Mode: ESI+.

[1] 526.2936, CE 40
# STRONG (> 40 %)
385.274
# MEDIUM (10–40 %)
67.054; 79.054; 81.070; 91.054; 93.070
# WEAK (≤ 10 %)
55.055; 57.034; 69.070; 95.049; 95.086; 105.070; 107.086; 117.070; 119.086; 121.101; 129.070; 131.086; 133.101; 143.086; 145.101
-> LPE 22:6, C27H44NO7P, [M+H]+; lysophosphatidylethanolamine by its class-specific fragments. Eluted at 9.2 min.
Peaks:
- m/z 385.274 C25H37O3+
- m/z 131.086 C10H11+
- m/z 119.086 C9H11+
- m/z 117.070 C9H9+
- m/z 107.086 C8H11+
- m/z 105.070 C8H9+
- m/z 95.086 C7H11+
- m/z 95.049 C6H7O+
- m/z 93.070 C7H9+
- m/z 91.054 C7H7+
- m/z 81.070 C6H9+
- m/z 79.054 C6H7+
- m/z 67.054 C5H7+

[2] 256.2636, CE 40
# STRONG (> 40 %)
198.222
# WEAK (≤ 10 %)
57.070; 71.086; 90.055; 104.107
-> Composition C16H34NO+; not identified further. Eluted at 9.2 min.
Peaks:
- m/z 198.222 C13H28N+
- m/z 104.107 C5H14NO+
- m/z 57.070 C4H9+

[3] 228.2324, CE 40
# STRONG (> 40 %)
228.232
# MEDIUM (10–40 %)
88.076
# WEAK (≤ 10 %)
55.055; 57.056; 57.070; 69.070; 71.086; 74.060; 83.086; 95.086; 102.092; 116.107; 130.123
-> [M+H]+ of C14H29NO: Tetradecanamide, CCCCCCCCCCCCCC(N)=O, or an isomer much like it. Eluted at 9.2 min.
Peaks:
- m/z 228.232 C14H30NO+ precursor
- m/z 130.123 C7H16NO+
- m/z 116.107 C6H14NO+
- m/z 102.092 C5H12NO+
- m/z 95.086 C7H11+
- m/z 88.076 C4H10NO+
- m/z 83.086 C6H11+
- m/z 74.060 C3H8NO+
- m/z 71.086 C5H11+
- m/z 69.070 C5H9+
- m/z 57.070 C4H9+
- m/z 55.055 C4H7+
Possible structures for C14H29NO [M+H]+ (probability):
- 0.93 Tetradecanamide, CCCCCCCCCCCCCC(N)=O
- 0.07 not listed

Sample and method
Source: Mus musculus
Instrument: Thermo Q Exactive HF hybrid Orbitrap
Study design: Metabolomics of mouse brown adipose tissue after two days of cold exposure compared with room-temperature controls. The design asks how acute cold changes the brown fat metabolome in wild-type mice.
Sample: material: brown adipose tissue; time: 2 days; treatment: room temperature control 23 C; method: positive mode, BEH C18; genotype: wild type
Study: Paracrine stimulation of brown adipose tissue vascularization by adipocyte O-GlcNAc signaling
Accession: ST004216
